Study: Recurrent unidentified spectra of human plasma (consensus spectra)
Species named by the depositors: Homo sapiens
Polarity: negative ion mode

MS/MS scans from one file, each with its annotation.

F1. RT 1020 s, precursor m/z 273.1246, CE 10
120.0451; 1.9,
122.0610; 7.8 "C7H8NO-",
124.0401; 2.7,
134.0609; 7.2 "C8H8NO-",
136.0402; 63.3 "C7H6NO2-",
136.0765; 100.0 "C8H10NO-",
137.0429; 3.3,
137.0799; 7.6,
138.0558; 42.0 "C7H8NO2-",
139.0588; 2.2,
152.0715; 4.2 "C8H10NO2-",
162.0918; 2.3,
212.1075; 2.2,
230.1184; 14.8 "C14H16NO2-",
240.0900; 3.9,
255.1136; 49.1 "C15H15N2O2-",
256.1170; 7.4,
273.1240; 73.9 "C15H17N2O3- precursor"
Result: Composition C15H17N2O3-; not identified further.

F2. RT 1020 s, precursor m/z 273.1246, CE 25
122.0610; 6.8 "C7H8NO-",
123.0324; 13.6 "C6H5NO2-•",
124.0400; 2.9,
134.0610; 18.6 "C8H8NO-",
136.0402; 30.1 "C7H6NO2-",
136.0766; 100.0 "C8H10NO-",
137.0482; 6.5,
137.0799; 7.1,
138.0559; 46.9 "C7H8NO2-",
139.0590; 3.2,
152.0714; 3.4,
201.0791; 4.1,
212.1078; 9.4 "C14H14NO-",
215.0949; 9.7,
230.1184; 7.7 "C14H16NO2-",
240.0902; 20.7 "C14H12N2O2-•",
255.1135; 13.0 "C15H15N2O2-",
273.1239; 4.4 "C15H17N2O3- precursor"
Result: Composition C15H17N2O3-; not identified further.

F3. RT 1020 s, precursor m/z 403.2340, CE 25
71.0134; 2.1,
89.0239; 1.6,
99.0446; 1.7,
109.0656; 31.2 "C7H9O-",
115.0395; 3.1 "C5H7O3-",
121.0653; 3.5 "C8H9O-",
129.0914; 1.3,
145.0503; 58.7 "C6H9O4-",
153.0553; 26.9 "C8H9O3-",
171.0657; 8.0 "C8H11O4-",
177.1280; 8.1 "C12H17O-",
189.0763; 5.9 "C8H13O5-",
195.1385; 3.3 "C12H19O2-",
217.1076; 1.7,
273.1338; 4.4 "C13H21O6-",
303.1444; 7.4 "C14H23O7-",
385.2228; 5.6 "C20H33O7-",
403.2332; 100.0 "C20H35O8- precursor"
Result: C20H35O8-; most likely C20H36O8 as [M-H]-. No structure assigned. Class: Fatty Acyls.

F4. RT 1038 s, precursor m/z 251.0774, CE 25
89.0245; 100.0 "C3H5O3-",
90.0274; 2.4,
96.9598; 1.8,
99.9255; 1.7,
112.9851; 4.5,
115.0395; 2.6,
126.9044; 3.7,
127.0512; 15.5,
136.8940; 3.1,
138.9065; 2.0,
138.9288; 1.5,
139.0759; 2.1,
182.9076; 9.0,
205.0088; 1.7,
222.9243; 3.1
Result: Composition C9H15O8-; not identified further.

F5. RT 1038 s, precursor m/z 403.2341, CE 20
109.0655; 7.9 "C7H9O-",
145.0503; 17.4 "C6H9O4-",
153.0553; 10.6 "C8H9O3-",
171.0658; 4.8 "C8H11O4-",
177.1280; 1.2 "C12H17O-",
189.0763; 4.9 "C8H13O5-",
195.1383; 0.8 "C12H19O2-",
277.1441; 0.5,
303.1446; 2.4 "C14H23O7-",
335.1034; 1.3,
385.2228; 2.2 "C20H33O7-",
403.2333; 100.0 "C20H35O8- precursor"
Result: C20H35O8-; most likely C20H36O8 as [M-H]-. No structure assigned. Class: Fatty Acyls.

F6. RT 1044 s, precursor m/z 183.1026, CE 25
56.9894; 1.3,
59.0134; 12.5 "C2H3O2-",
61.0819; 1.3,
68.9951; 11.0,
71.0135; 19.2 "C3H3O2-",
94.9166; 2.0,
112.0510; 10.9,
112.9849; 10.0,
113.0963; 1.4,
116.0815; 1.4,
136.8936; 1.7,
141.0917; 93.7 "C8H13O2-",
142.0948; 16.4,
143.1074; 100.0,
144.1107; 6.1,
158.1091; 1.2,
165.0915; 1.3,
183.1023; 78.7 "C10H15O3- precursor"
Result: Composition C10H15O3-; not identified further.

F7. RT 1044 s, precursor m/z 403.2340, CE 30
59.0134; 4.4 "C2H3O2-",
71.0134; 7.5 "C3H3O2-",
73.0290; 5.1 "C3H5O2-",
83.0496; 7.8 "C5H7O-",
95.0497; 5.5 "C6H7O-",
99.0446; 7.0 "C5H7O2-",
109.0656; 70.7 "C7H9O-",
115.0394; 6.3 "C5H7O3-",
121.0653; 8.2 "C8H9O-",
129.0915; 5.8 "C7H13O2-",
139.1122; 5.7 "C9H15O-",
145.0503; 100.0 "C6H9O4-",
153.0554; 38.4 "C8H9O3-",
171.0657; 9.5 "C8H11O4-",
177.1281; 21.6 "C12H17O-",
189.0762; 5.0 "C8H13O5-",
195.1385; 3.8,
403.2332; 50.4 "C20H35O8- precursor"
Result: C20H35O8-; most likely C20H36O8 as [M-H]-. No structure assigned. Class: Fatty Acyls.

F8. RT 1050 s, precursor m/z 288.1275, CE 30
126.9047; 1.6,
174.9561; 1.8,
210.1497; 100.0 "C12H20NO2-",
211.1532; 11.7,
244.0356; 2.5,
254.1394; 1.7
Result: C13H22NO4S-; most likely C13H23NO4S as [M-H]-. No structure assigned.
Possible structures for C13H23NO4S [M-H]- (probability): O=C(O)CCCCCCC=CCNC(CS)C(=O)O (in silico): 0.11 | not listed: 0.89

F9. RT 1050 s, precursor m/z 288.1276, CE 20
199.0274; 1.4,
210.1497; 100.0 "C12H20NO2-",
211.1535; 11.7,
219.9852; 1.2,
243.0325; 5.1,
244.0354; 4.7,
254.1394; 30.4 "C13H20NO4-",
255.1430; 4.0,
288.1270; 7.5 "C13H22NO4S- precursor"
Result: C13H22NO4S-; most likely C13H23NO4S as [M-H]-. No structure assigned. Class: Carboxylic acids and derivatives.
Possible structures for C13H23NO4S [M-H]- (probability): O=C(O)CCCCCCC=CCNC(CS)C(=O)O (in silico): 0.11 | not listed: 0.89

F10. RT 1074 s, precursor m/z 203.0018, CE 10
79.9570; 0.5,
123.0448; 4.8 "C7H7O2-",
203.0015; 100.0 "C7H7O5S- precursor"
Result: Composition C7H7O5S-; not identified further. Class: Organic sulfuric acids and derivatives.

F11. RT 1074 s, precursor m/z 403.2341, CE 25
89.0240; 4.4 "C3H5O3-",
99.0444; 1.5,
109.0657; 19.6 "C7H9O-",
121.0657; 1.1,
145.0503; 53.4 "C6H9O4-",
153.0552; 19.2 "C8H9O3-",
171.0659; 6.4 "C8H11O4-",
177.1281; 10.7 "C12H17O-",
187.0867; 4.9,
189.0761; 6.3 "C8H13O5-",
195.1388; 4.1 "C12H19O2-",
208.9532; 4.7,
221.1546; 3.4 "C14H21O2-",
277.1441; 1.2,
303.0870; 1.1,
303.1449; 4.3 "C14H23O7-",
385.2233; 5.7 "C20H33O7-",
403.2333; 100.0 "C20H35O8- precursor"
Result: C20H35O8-; most likely C20H36O8 as [M-H]-. No structure assigned. Class: Fatty Acyls.

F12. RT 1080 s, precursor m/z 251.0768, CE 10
89.0239; 100.0 "C3H5O3-",
90.0268; 2.5,
112.9848; 5.5,
113.9882; 1.6,
114.9887; 2.5,
136.8937; 2.6,
182.8961; 2.0,
182.9446; 3.0,
193.0493; 1.4,
251.0763; 2.8 "C9H15O8- precursor"
Result: Composition C9H15O8-; not identified further.

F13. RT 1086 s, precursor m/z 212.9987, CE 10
68.9953; 3.7,
80.9644; 1.5,
92.9272; 1.1,
123.8769; 2.1,
125.8725; 8.3,
151.8861; 1.2,
166.9929; 100.0 "C3HF6O-",
167.0313; 1.6,
167.9175; 3.4,
167.9958; 1.9,
168.9885; 10.1,
169.1222; 1.6,
169.9133; 6.6,
169.9273; 1.1,
177.9019; 1.4,
212.9974; 21.4 "C4H3F6O3- precursor"
Result: Composition C4H3F6O3-; not identified further.

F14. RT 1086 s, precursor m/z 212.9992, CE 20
68.9958; 39.2 "CF3-",
79.9574; 8.2,
80.9652; 7.4,
118.9236; 3.8,
123.8773; 3.5,
125.8731; 15.7,
132.0451; 4.5,
150.9154; 6.6,
151.1122; 2.6,
151.8867; 3.1,
166.9935; 100.0 "C3HF6O-",
167.0319; 2.4,
167.9176; 2.9,
168.9892; 5.6,
169.1228; 3.8,
169.9139; 8.4,
177.9026; 2.3,
185.0125; 2.7
Result: Composition C4H3F6O3-; not identified further.

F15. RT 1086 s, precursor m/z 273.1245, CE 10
122.0606; 1.5,
134.0607; 6.9 "C8H8NO-",
136.0402; 50.8 "C7H6NO2-",
136.0765; 81.3 "C8H10NO-",
137.0237; 2.2,
137.0460; 3.1,
137.0796; 5.8,
138.0558; 63.6 "C7H8NO2-",
139.0588; 3.5,
152.0712; 2.6,
159.0557; 2.3,
179.0119; 3.2,
204.9661; 2.0,
230.1183; 26.2 "C14H16NO2-",
231.1217; 1.9,
255.1136; 82.8 "C15H15N2O2-",
256.1171; 12.1,
273.1237; 100.0 "C15H17N2O3- precursor"
Result: Composition C15H17N2O3-; not identified further.

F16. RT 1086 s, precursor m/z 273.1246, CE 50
59.0134; 8.8 "C2H3O2-",
68.9952; 16.0,
89.0238; 12.0 "C3H5O3-",
93.0344; 43.0 "C6H5O-",
120.0448; 18.0 "C7H6NO-",
121.0529; 18.5 "C7H7NO-•",
123.0322; 97.4 "C6H5NO2-•",
126.9042; 10.3,
134.0367; 9.2,
134.0609; 75.7 "C8H8NO-",
136.0399; 51.1 "C7H6NO2-",
136.0765; 100.0 "C8H10NO-",
137.0240; 54.3 "C7H5O3-",
137.0479; 27.1 "C7H7NO2-•",
138.0554; 18.8 "C7H8NO2-",
200.0713; 9.5 "C12H10NO2-",
225.0663; 8.7 "C13H9N2O2-",
239.0814; 11.9 "C14H11N2O2-"
Result: Composition C15H17N2O3-; not identified further.

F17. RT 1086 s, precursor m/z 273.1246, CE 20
123.0324; 12.8 "C6H5NO2-•",
134.0610; 17.6 "C8H8NO-",
136.0402; 37.3 "C7H6NO2-",
136.0766; 100.0 "C8H10NO-",
137.0242; 5.3 "C7H5O3-",
137.0481; 11.7 "C7H7NO2-•",
137.0797; 7.3,
138.0559; 73.1 "C7H8NO2-",
139.0590; 4.8,
159.0560; 7.5 "C9H7N2O-",
193.0502; 4.1,
201.0792; 6.9,
212.1077; 8.6 "C14H14NO-",
230.1184; 26.0 "C14H16NO2-",
240.0900; 5.6,
255.1136; 62.2 "C15H15N2O2-",
256.1169; 9.7,
273.1234; 21.0 "C15H17N2O3- precursor"
Result: Composition C15H17N2O3-; not identified further.

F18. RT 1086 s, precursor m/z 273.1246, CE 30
122.0606; 4.1 "C7H8NO-",
123.0324; 31.6 "C6H5NO2-•",
134.0610; 27.9 "C8H8NO-",
136.0402; 33.6 "C7H6NO2-",
136.0766; 100.0 "C8H10NO-",
137.0242; 8.4 "C7H5O3-",
137.0481; 21.1 "C7H7NO2-•",
137.0797; 7.1,
138.0559; 49.7 "C7H8NO2-",
159.0558; 5.0 "C9H7N2O-",
193.0502; 4.1,
201.0793; 9.8,
212.1078; 13.5 "C14H14NO-",
215.0947; 5.7,
226.0743; 5.5,
230.1184; 12.3 "C14H16NO2-",
240.0901; 10.9 "C14H12N2O2-•",
255.1136; 19.9 "C15H15N2O2-"
Result: Composition C15H17N2O3-; not identified further.

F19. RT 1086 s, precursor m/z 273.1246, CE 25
123.0325; 19.3 "C6H5NO2-•",
134.0610; 21.0 "C8H8NO-",
136.0403; 35.3 "C7H6NO2-",
136.0767; 100.0 "C8H10NO-",
137.0243; 6.0 "C7H5O3-",
137.0483; 16.2 "C7H7NO2-•",
137.0798; 7.2,
138.0560; 58.3 "C7H8NO2-",
159.0561; 6.5 "C9H7N2O-",
193.0501; 4.2,
201.0793; 9.9,
212.1080; 12.8 "C14H14NO-",
226.0742; 4.9,
230.1185; 20.6 "C14H16NO2-",
240.0903; 9.1,
255.1137; 38.1 "C15H15N2O2-",
256.1167; 5.4,
273.1239; 9.9 "C15H17N2O3- precursor"
Result: Composition C15H17N2O3-; not identified further.

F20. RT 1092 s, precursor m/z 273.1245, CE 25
95.0501; 3.5,
122.0609; 3.8,
134.0612; 12.9 "C8H8NO-",
136.0768; 6.9 "C8H10NO-",
138.0561; 10.8 "C7H8NO2-",
152.0717; 12.8 "C8H10NO2-",
159.0565; 8.1 "C9H7N2O-",
197.0844; 4.3,
201.0794; 8.8,
212.1078; 38.7 "C14H14NO-",
213.1109; 5.6,
226.0745; 13.5 "C13H10N2O2-•",
230.1184; 9.8 "C14H16NO2-",
240.0902; 38.2 "C14H12N2O2-•",
241.0935; 5.8,
255.1137; 100.0 "C15H15N2O2-",
256.1171; 16.9,
273.1240; 3.7 "C15H17N2O3- precursor"
Result: Composition C15H17N2O3-; not identified further.

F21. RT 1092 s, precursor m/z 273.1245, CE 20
95.0500; 1.6,
122.0609; 2.3,
134.0612; 5.5 "C8H8NO-",
136.0765; 3.8,
138.0560; 6.3 "C7H8NO2-",
150.0557; 1.9,
152.0716; 8.5 "C8H10NO2-",
159.0564; 4.9 "C9H7N2O-",
201.0791; 3.6,
212.1078; 12.2 "C14H14NO-",
213.1112; 1.6,
226.0745; 4.8,
230.1184; 7.5 "C14H16NO2-",
240.0901; 12.3 "C14H12N2O2-•",
241.0937; 1.4,
255.1136; 100.0 "C15H15N2O2-",
256.1171; 15.2,
273.1233; 5.1 "C15H17N2O3- precursor"
Result: Composition C15H17N2O3-; not identified further.

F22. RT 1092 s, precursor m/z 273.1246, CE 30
134.0611; 40.0 "C8H8NO-",
136.0766; 15.5 "C8H10NO-",
137.0480; 10.2 "C7H7NO2-•",
138.0559; 20.1 "C7H8NO2-",
152.0716; 17.3 "C8H10NO2-",
159.0562; 15.3 "C9H7N2O-",
197.0844; 18.8 "C13H11NO-•",
201.0794; 29.1 "C12H11NO2-•",
212.1078; 99.3 "C14H14NO-",
213.1112; 12.2,
225.0669; 15.2 "C13H9N2O2-",
226.0745; 37.4 "C13H10N2O2-•",
227.1185; 8.9 "C14H15N2O-",
230.1182; 9.9 "C14H16NO2-",
240.0902; 99.4 "C14H12N2O2-•",
241.0935; 14.6,
255.1136; 100.0 "C15H15N2O2-",
256.1167; 16.3
Result: Composition C15H17N2O3-; not identified further.

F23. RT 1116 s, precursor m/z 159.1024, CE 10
59.0136; 54.7 "C2H3O2-",
90.0273; 0.6,
93.0341; 0.9,
112.9852; 0.6,
130.9832; 4.0,
159.1022; 100.0 "C8H15O3- precursor"
Result: C8H15O3-; most likely C8H16O3 as [M-H]-. No structure assigned.
Possible structures for C8H16O3 [M-H]- (probability): 3-Hydroxyoctanoic acid, CCCCCC(O)CC(=O)O: 0.13 | not listed: 0.87

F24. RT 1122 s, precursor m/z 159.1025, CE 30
59.0135; 100.0 "C2H3O2-",
92.0265; 3.6,
93.0343; 5.5 "C6H5O-",
102.9884; 5.5,
113.0968; 2.2,
130.9832; 1.6,
159.1021; 1.8 "C8H15O3- precursor"
Result: Composition C8H15O3-; not identified further.
Possible structures for C8H16O3 [M-H]- (probability): 3-Hydroxyoctanoic acid, CCCCCC(O)CC(=O)O: 0.19 | not listed: 0.81

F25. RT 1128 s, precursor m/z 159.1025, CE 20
59.0136; 100.0 "C2H3O2-",
93.0344; 5.5 "C6H5O-",
102.9884; 2.0,
113.0969; 1.3,
130.9833; 4.1,
159.1023; 16.8 "C8H15O3- precursor"
Result: C8H15O3-; most likely C8H16O3 as [M-H]-. No structure assigned.
Possible structures for C8H16O3 [M-H]- (probability): 3-Hydroxyoctanoic acid, CCCCCC(O)CC(=O)O: 0.13 | not listed: 0.87

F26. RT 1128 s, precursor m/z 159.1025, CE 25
59.0135; 100.0 "C2H3O2-",
90.0274; 1.1,
92.0264; 1.8,
93.0343; 6.7 "C6H5O-",
102.9884; 3.6,
113.0968; 1.9,
130.9832; 2.9,
159.1023; 5.4 "C8H15O3- precursor"
Result: C8H15O3-; most likely C8H16O3 as [M-H]-. No structure assigned.
Possible structures for C8H16O3 [M-H]- (probability): 3-Hydroxyoctanoic acid, CCCCCC(O)CC(=O)O: 0.29 | 3-hydroxy-isoheptanoic acid, CC(C)CCC(O)CC(=O)O: 0.12 | not listed: 0.59

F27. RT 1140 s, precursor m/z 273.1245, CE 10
122.0610; 4.3 "C7H8NO-",
134.0607; 2.0,
136.0399; 2.1,
136.0765; 3.9,
138.0557; 3.4,
150.0557; 3.3,
152.0716; 5.3 "C8H10NO2-",
230.1184; 31.5 "C14H16NO2-",
231.1216; 4.6,
255.1136; 100.0 "C15H15N2O2-",
256.1171; 15.4,
273.1239; 65.5 "C15H17N2O3- precursor"
Result: Composition C15H17N2O3-; not identified further.

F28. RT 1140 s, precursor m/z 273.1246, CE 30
120.0454; 8.9 "C7H6NO-",
122.0612; 18.4 "C7H8NO-",
134.0611; 46.3 "C8H8NO-",
136.0769; 24.4 "C8H10NO-",
138.0560; 16.0 "C7H8NO2-",
152.0716; 15.7 "C8H10NO2-",
159.0563; 12.2 "C9H7N2O-",
201.0795; 26.4 "C12H11NO2-•",
212.1080; 38.9 "C14H14NO-",
215.0950; 27.2 "C13H13NO2-•",
226.0747; 18.5 "C13H10N2O2-•",
230.1185; 74.9 "C14H16NO2-",
231.1221; 10.9,
240.0903; 33.6 "C14H12N2O2-•",
255.1137; 100.0 "C15H15N2O2-",
256.1173; 17.6,
258.1007; 10.7 "C14H14N2O3-•",
273.1240; 8.4 "C15H17N2O3- precursor"
Result: Composition C15H17N2O3-; not identified further.

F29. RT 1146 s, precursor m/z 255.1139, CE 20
95.0500; 1.6 "C6H7O-",
122.0607; 0.6 "C7H8NO-",
134.0608; 1.0 "C8H8NO-",
159.0562; 5.1 "C9H7N2O-",
160.0641; 0.6,
186.9292; 1.0,
208.9700; 0.6,
212.1078; 9.0 "C14H14NO-",
213.1112; 0.8,
219.8450; 0.9,
226.0746; 5.1 "C13H10N2O2-•",
228.1023; 0.6 "C14H14NO2-",
239.0824; 1.5 "C14H11N2O2-",
240.0902; 8.8 "C14H12N2O2-•",
241.0935; 1.2,
255.1136; 100.0 "C15H15N2O2- precursor"
Result: Composition C15H15N2O2-; not identified further.
